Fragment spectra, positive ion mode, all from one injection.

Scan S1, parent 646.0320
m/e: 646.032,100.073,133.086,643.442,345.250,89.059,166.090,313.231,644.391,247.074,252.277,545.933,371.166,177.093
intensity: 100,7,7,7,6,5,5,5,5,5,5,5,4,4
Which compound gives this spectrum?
Unassigned. It comes off at 5.9 min.

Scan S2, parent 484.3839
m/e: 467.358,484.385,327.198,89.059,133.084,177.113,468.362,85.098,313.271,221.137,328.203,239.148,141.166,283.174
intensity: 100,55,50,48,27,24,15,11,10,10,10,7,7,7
label: C24H51O8+ (NH3 lost),precursor,C14H31O8+,C4H9O2+,C6H13O3+,C11H15NO+•,-,-,-,C10H21O5+,-,C10H23O6+,-,C12H27O7+
Best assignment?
Ion formula C24H54NO8+; adduct and structure open. Class: Organooxygen compounds. It comes off at 5.9 min.

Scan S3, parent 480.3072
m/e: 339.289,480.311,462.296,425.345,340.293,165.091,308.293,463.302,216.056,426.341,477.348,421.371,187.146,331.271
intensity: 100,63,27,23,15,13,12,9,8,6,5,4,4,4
label: C21H39O3+,-,C23H45NO6P+ (H2O lost),-,-,-,C20H38NO+,-,-,-,-,-,-,-
Identity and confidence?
Level 3: LPE 18:1 | C23H46NO7P | [M+H]+. It comes off at 6.0 min.

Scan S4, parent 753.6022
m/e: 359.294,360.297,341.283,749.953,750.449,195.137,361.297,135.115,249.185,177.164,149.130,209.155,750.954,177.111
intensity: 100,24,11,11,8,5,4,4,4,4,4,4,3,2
label: C24H39O2+,-,C24H37O+,-,-,C12H19O2+,-,C10H15+,-,C13H21+,C11H17+,-,-,-
Which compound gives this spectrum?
Ion formula C48H81O6+; adduct and structure open. Class: Steroids and steroid derivatives. It comes off at 6.3 min.

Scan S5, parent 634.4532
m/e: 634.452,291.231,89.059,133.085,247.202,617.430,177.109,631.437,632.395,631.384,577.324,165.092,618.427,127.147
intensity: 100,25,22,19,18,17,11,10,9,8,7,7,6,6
label: precursor,C19H31O2+,C4H9O2+,C6H13O3+,C17H27O+,-,-,-,-,-,-,-,-,C9H19+
Which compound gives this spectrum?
Nonoxynol-9, CCCCCCCCCc1ccc(OCCOCCOCCOCCOCCOCCOCCOCCOCCO)cc1 or a close isomer (C33H60O10, [M+NH4]+). Class: Phenol ethers. It comes off at 6.4 min.
Ranked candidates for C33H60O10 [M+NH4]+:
- Nonoxynol-9, CCCCCCCCCc1ccc(OCCOCCOCCOCCOCCOCCOCCOCCOCCO)cc1: 0.49
- CCC(C)CCC(CC)c1ccc(OCCOCCOCCOCCOCCOCCOCCOCCOCCO)cc1: 0.07
- CCC(C)CC(C)(CC)c1ccc(OCCOCCOCCOCCOCCOCCOCCOCCOCCO)cc1: 0.06
- CCCCCCC(C)(C)c1ccc(OCCOCCOCCOCCOCCOCCOCCOCCOCCO)cc1: 0.05
- not listed: 0.33

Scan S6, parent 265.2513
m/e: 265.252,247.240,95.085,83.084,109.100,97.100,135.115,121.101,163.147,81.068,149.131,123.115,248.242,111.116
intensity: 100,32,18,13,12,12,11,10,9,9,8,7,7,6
label: precursor,C18H31+ (H2O lost),C7H11+,C6H11+,C8H13+,C7H13+,C10H15+,C9H13+,C12H19+,-,C11H17+,C9H15+,-,C8H15+
What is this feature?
Ion formula C18H33O+; adduct and structure open. Class: Fatty Acyls. It comes off at 6.5 min.

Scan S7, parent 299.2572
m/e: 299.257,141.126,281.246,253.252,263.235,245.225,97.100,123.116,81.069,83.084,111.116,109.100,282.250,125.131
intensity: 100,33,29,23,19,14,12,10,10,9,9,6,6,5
label: precursor,C9H17O+,C18H33O2+ (H2O lost),C17H33O+ (CH2O2 lost),C18H31O+ (2 H2O lost),C18H29+ (3 H2O lost),C7H13+,C9H15+,C6H9+,C6H11+,C8H15+,C8H13+,-,C9H17+
What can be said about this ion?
Ion formula C18H35O3+; adduct and structure open. Class: Fatty Acyls. It comes off at 6.7 min.

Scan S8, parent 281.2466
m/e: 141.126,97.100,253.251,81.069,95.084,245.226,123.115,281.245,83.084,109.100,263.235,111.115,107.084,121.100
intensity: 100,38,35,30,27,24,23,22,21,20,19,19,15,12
label: C9H17O+,C7H13+,C17H33O+ (CO lost),C6H9+,C7H11+,C18H29+ (2 H2O lost),C9H15+,precursor,C6H11+,C8H13+,C18H31O+ (H2O lost),C8H15+,C8H11+,C9H13+
Identity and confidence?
Ion formula C18H33O2+; adduct and structure open. It comes off at 6.7 min.

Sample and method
Sample origin: Homo sapiens
Instrument: maXis
Study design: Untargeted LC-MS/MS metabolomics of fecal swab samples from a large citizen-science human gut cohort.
Clinical group: unhealthy (not otherwise specified)
Extract: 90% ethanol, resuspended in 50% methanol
Material: feces
Dataset: AmericanGut3K dataset
Keywords: Fecal
Accession: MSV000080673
